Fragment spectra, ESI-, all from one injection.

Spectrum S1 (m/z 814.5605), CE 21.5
(267.2341 2)
(269.2484 25) (C17H33O2-)
(277.1865 2)
(277.2172 77) (C18H29O2-)
(277.2490 2)
(279.2334 7) (C18H31O2-)
(494.3244 7) (C24H49NO7P-)
(754.5389 100) (C42H77NO8P-)
[M+HCOO]- of PC 17:0_18:3, C43H80NO8P (rule-based lipid annotation). RT 12.7 min.

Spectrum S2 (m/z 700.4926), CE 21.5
(54.9977 4)
(88.9181 5)
(241.2165 13) (C15H29O2-)
(250.9504 5)
(253.2165 6) (C16H29O2-)
(255.2326 25) (C16H31O2-)
(265.2168 100) (C17H29O2-)
(279.2316 40)
(281.2493 5) (C18H33O2-)
(452.2784 6) (C21H43NO7P-)
(700.4923 47) (C38H71NO8P- precursor)
Ion C38H71NO8P-, likely [M-H]- of C38H72NO8P; structure open. Class: Glycerophospholipids. Estimated probability 0.99. RT 12.6 min.

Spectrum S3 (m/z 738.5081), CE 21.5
(277.2170 16) (C18H29O2-)
(279.2013 3)
(279.2327 100) (C18H31O2-)
(281.2490 11) (C18H33O2-)
(476.2801 6)
(673.8085 2)
(738.5086 37) (C41H73NO8P- precursor)
Ion C41H73NO8P-, likely [M-H]- of C41H74NO8P; structure open. Class: Glycerophospholipids. Estimated probability 0.99. RT 12.6 min.

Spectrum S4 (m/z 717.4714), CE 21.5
(152.9966 20) (C3H6O5P-)
(255.2323 25) (C16H31O2-)
(293.7970 18)
(321.7713 20)
(391.2252 56) (C19H36O6P-)
(415.2262 27) (C21H36O6P-)
(545.2241 22)
(671.4642 100) (C37H68O8P-)
The ion is C38H70O10P-. Class: Glycerophospholipids. Estimated probability 1.00. RT 13.1 min.

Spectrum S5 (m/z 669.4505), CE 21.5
(78.9575 24)
(94.0145 7)
(120.9841 7)
(152.9948 26) (C3H6O5P-)
(253.2176 9) (C16H29O2-)
(255.2327 77) (C16H31O2-)
(277.2171 32) (C18H29O2-)
(314.1119 7)
(391.2255 100) (C19H36O6P-)
(409.2356 40) (C19H38O7P-)
(413.2094 17) (C21H34O6P-)
(468.0444 8)
(669.4500 64) (C37H66O8P- precursor)
Lipid: PA 16:0_18:3 (C37H67O8P, [M-H]-). RT 12.8 min.

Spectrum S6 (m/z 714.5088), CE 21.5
(59.9298 3)
(68.0629 3)
(84.0189 3)
(219.0585 7)
(253.2172 100) (C16H29O2-)
(279.2331 11) (C18H31O2-)
(281.2483 43) (C18H33O2-)
(318.7124 4)
(430.4666 3)
(445.4062 4)
(478.2942 6) (C23H45NO7P-)
(714.5074 53) (C39H73NO8P- precursor)
Ion C39H73NO8P-, likely [M-H]- of C39H74NO8P; structure open. Class: Glycerophospholipids. Estimated probability 0.97. RT 13.0 min.

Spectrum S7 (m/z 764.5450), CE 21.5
(54.0030 2)
(68.0789 2)
(101.9003 3)
(192.9211 3)
(219.0244 5)
(241.2168 61) (C15H29O2-)
(255.2326 20) (C16H31O2-)
(263.9123 3)
(438.1788 3)
(480.3084 4) (C23H47NO7P-)
(613.2205 3)
(704.5231 100) (C38H75NO8P-)
Head-group and chain ions give phosphatidylcholine: PC 15:0_16:0, C39H78NO8P, [M+HCOO]-. RT 12.9 min.

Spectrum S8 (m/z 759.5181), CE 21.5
(152.9946 5)
(269.2485 20) (C17H33O2-)
(279.2328 46) (C18H31O2-)
(293.2486 2) (C19H33O2-)
(405.2420 3) (C27H33O3-)
(415.2231 1)
(479.2801 2)
(489.2642 1)
(497.2889 2) (C23H46O9P-)
(759.5179 100) (C41H76O10P- precursor)
Head-group and chain ions give phosphatidylglycerol (or its isomer BMP): PG 17:0_18:2, C41H77O10P, [M-H]-. RT 12.8 min.

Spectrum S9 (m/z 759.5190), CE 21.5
(140.1569 3)
(152.9949 9) (C3H6O5P-)
(197.9223 3)
(210.8385 3)
(241.1991 3)
(269.2480 24) (C17H33O2-)
(279.2329 13) (C18H31O2-)
(287.9953 4)
(412.1771 4)
(759.5168 100) (C41H76O10P- precursor)
Fragments are those of a phosphatidylglycerol (or its isomer BMP). Mass fits PG 17:0_18:2, C41H77O10P, as [M-H]-. RT 12.6 min.

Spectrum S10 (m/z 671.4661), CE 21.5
(53.0112 5)
(78.9574 24)
(96.9681 6)
(152.9946 36)
(157.9464 6)
(255.2328 73) (C16H31O2-)
(279.2332 34) (C18H31O2-)
(300.0946 6)
(319.9034 6)
(391.2255 100) (C19H36O6P-)
(409.2348 47) (C19H38O7P-)
(415.2258 19) (C21H36O6P-)
(671.4644 82) (C37H68O8P- precursor)
Head-group and chain ions give phosphatidic acid: PA 16:0_18:2, C37H69O8P, [M-H]-. Double-bond positions are not determined. RT 12.9 min.

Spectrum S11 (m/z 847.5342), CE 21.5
(60.9041 1)
(122.8639 1)
(139.0883 2)
(177.1810 2)
(241.0116 6) (C6H10O8P-)
(269.2484 3) (C17H33O2-)
(405.2427 4) (C27H33O3-)
(417.3632 2)
(567.2920 4) (C26H48O11P-)
(677.9340 2)
(718.9212 2)
(847.5336 100) (C44H80O13P- precursor)
Ion C44H80O13P-, likely [M-H]- of C44H81O13P; structure open. Class: Glycerophospholipids. Estimated probability 0.94. RT 12.7 min.

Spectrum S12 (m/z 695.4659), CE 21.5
(69.9274 6)
(78.9573 19)
(140.1502 7)
(152.9949 32) (C3H6O5P-)
(218.9790 12)
(270.1291 7)
(277.2162 7) (C18H29O2-)
(279.2327 84) (C18H31O2-)
(287.9626 7)
(403.3773 8)
(415.2246 100) (C21H36O6P-)
(433.2353 28) (C21H38O7P-)
(615.3091 7)
(695.4669 54) (C39H68O8P- precursor)
Fragments are those of a phosphatidic acid. Mass fits PA 18:2_18:2, C39H69O8P, as [M-H]-. RT 12.8 min.

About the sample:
Organism: Solanum lycopersicum
MS platform: Thermo Q Exactive Plus Orbitrap
Preparation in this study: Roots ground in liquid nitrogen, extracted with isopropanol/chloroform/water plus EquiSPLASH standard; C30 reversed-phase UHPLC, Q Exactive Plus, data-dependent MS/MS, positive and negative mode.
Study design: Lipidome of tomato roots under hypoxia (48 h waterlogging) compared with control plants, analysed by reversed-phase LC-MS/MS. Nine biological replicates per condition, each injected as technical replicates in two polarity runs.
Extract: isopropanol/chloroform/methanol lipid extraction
Strain: Moneymaker
Material: roots
Method: C30 reversed phase, negative mode
Treatment: control (no waterlogging)
Title: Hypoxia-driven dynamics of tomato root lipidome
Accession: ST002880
